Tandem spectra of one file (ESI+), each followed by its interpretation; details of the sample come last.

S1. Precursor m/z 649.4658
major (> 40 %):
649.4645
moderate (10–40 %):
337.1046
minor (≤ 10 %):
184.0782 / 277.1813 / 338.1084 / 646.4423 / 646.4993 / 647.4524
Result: No confident match or formula. tR 9.6 min.

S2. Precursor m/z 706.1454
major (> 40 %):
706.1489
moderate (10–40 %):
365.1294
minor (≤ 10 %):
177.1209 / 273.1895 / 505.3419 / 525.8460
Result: Best formula C27H30F2N3O15P as [M+H]+; not identified further. tR 12.5 min.

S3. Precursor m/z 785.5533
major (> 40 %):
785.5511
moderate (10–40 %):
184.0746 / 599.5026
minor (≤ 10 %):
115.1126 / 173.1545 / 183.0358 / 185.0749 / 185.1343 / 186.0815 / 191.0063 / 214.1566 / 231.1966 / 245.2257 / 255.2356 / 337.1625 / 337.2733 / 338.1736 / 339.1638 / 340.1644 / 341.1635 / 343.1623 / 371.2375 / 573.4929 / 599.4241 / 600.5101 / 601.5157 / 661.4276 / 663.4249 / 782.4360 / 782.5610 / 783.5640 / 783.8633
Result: Not annotated. tR 11.5 min.

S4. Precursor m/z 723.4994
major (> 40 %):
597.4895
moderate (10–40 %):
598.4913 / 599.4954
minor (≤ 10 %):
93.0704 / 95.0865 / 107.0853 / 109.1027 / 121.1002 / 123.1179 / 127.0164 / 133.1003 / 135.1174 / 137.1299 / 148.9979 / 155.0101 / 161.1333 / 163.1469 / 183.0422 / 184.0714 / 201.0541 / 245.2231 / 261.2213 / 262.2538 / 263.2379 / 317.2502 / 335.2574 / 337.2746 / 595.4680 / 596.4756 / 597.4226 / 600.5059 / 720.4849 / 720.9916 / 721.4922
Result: Main product ions: 597.4895 C39H65O4+, 337.2746 C21H37O3+, 263.2379 C18H31O+, 261.2213 C18H29O+, 183.0422 C5H12O5P+, 135.1174 C10H15+. Likely formula C41H71O8P ([M+H]+, ion C41H72O8P+). tR 10.8 min.
Chance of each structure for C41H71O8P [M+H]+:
- CCC=CCC=CCC=CCCCCCCCC(=O)OC(COC(=O)CCCCCCCC=CCC=CCCCCC)COP(=O)(O)OCC, p=0.30
- not listed, p=0.70

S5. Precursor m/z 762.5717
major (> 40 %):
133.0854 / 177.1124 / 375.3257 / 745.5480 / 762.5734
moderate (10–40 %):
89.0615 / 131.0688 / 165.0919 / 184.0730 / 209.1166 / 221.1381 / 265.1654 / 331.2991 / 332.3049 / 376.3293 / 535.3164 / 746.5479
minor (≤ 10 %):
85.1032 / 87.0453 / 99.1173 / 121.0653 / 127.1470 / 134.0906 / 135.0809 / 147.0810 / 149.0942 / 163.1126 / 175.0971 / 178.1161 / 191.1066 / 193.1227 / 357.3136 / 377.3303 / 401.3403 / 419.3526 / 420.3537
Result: Main product ions: 745.5480 C41H77O11+, 375.3257 C25H43O2+. Likely formula C41H76O11 ([M+NH4]+, ion C41H80NO11+). Likely class: Phenol ethers. tR 9.2 min.
Chance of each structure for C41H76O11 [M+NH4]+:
- CCCCCCCCCCCCCCCc1ccc(OCCOCCOCCOCCOCCOCCOCCOCCOCCOCCO)cc1 (in silico), p=0.12
- CCCCCCCCCCCCCCCc1cccc(OCCOCCOCCOCCOCCOCCOCCOCCOCCOCCO)c1 (in silico), p=0.03
- not listed, p=0.85

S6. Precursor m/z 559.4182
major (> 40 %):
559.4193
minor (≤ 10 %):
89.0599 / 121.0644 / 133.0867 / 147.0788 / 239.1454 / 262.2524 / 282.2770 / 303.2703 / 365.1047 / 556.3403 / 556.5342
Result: Not annotated. tR 9.0 min.

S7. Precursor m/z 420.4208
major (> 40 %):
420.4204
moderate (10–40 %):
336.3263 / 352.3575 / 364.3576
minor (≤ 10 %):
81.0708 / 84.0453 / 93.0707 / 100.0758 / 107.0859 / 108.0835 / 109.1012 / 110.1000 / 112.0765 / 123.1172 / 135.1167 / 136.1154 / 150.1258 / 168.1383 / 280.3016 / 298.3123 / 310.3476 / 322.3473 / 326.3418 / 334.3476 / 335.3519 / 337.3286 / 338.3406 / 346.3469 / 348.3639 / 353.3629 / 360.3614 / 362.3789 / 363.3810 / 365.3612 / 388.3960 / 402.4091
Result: Peaks explained: 364.3576 C24H46NO+, 352.3575 C23H46NO+, 336.3263 C22H42NO+. Level 4: C28H53NO | [M+H]+. tR 10.7 min.

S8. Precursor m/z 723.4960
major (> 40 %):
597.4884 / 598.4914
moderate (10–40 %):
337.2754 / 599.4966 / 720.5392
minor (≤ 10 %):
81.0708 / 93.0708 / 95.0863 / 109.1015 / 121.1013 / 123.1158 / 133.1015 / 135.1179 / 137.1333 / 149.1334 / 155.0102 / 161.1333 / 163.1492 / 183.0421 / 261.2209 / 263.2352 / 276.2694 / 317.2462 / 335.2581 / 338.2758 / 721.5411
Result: Main product ions: 597.4884 C39H65O4+, 337.2754 C21H37O3+, 183.0421 C5H12O5P+. Likely formula C41H71O8P ([M+H]+, ion C41H72O8P+). tR 10.2 min.
Chance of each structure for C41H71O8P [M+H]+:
- CCC=CCC=CCC=CCCCCCCCC(=O)OC(COC(=O)CCCCCCCC=CCC=CCCCCC)COP(=O)(O)OCC, p=0.30
- not listed, p=0.70

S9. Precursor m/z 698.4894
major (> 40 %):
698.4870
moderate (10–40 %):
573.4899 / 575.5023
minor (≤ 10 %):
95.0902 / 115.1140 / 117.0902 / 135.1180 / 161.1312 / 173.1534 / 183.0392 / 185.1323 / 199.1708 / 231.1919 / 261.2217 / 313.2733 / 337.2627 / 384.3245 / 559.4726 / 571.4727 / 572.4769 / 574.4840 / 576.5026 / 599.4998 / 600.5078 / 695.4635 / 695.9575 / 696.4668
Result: Not annotated. tR 10.8 min.

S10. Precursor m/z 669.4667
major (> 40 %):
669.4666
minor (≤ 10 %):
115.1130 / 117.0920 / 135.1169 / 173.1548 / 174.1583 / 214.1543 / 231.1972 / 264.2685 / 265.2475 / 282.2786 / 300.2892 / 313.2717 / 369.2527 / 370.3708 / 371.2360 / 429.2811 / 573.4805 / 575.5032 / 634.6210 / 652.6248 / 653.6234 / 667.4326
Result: Not annotated. tR 10.6 min.

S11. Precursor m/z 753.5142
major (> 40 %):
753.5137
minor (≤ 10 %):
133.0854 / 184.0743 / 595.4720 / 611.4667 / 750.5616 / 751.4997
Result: No annotation. tR 8.9 min.

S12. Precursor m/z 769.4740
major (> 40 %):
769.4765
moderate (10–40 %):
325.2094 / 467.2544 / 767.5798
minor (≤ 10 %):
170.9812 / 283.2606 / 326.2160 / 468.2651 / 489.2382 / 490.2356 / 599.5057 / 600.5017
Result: Unknown. tR 12.0 min.

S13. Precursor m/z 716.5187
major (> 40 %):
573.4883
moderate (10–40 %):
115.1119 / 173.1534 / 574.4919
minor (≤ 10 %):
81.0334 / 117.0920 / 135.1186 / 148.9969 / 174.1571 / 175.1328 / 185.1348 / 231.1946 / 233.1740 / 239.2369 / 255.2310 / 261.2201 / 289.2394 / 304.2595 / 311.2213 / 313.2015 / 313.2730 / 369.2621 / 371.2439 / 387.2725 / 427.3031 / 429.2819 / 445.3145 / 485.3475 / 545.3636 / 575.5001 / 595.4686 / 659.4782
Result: Not annotated. tR 11.1 min.

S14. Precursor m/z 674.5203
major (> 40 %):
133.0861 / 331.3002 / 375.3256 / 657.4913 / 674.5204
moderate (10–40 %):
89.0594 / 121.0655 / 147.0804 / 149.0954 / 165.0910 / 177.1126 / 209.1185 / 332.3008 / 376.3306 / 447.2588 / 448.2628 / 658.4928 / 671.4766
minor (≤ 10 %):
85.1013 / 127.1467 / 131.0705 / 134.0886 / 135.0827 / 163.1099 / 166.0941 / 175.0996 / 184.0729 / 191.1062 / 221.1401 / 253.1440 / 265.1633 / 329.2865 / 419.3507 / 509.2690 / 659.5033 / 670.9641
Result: Fragments: 447.2588 C22H39O9+, 331.3002 C23H39O+, 165.0910 C10H13O2+. Likely formula C37H68O9 ([M+NH4]+, ion C37H72NO9+). tR 9.3 min.
Chance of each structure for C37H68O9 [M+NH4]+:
- CCCCCCCCCCCCCCCc1ccc(OCCOCCOCCOCCOCCOCCOCCOCCO)cc1 (in silico), p=0.14
- not listed, p=0.86

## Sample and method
Source given for the study: food metagenome
MS platform: maXis
Study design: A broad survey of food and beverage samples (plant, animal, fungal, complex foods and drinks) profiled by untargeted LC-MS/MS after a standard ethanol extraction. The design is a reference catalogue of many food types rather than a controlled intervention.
Extract: ethanol-water (19:1)
Method: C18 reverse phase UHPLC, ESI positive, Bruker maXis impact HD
Material: Lemon_peel
Food category: food_source_plant
Setting: solid material, frozen
Project: GFOP - Food - Beverage - Data set 1
MassIVE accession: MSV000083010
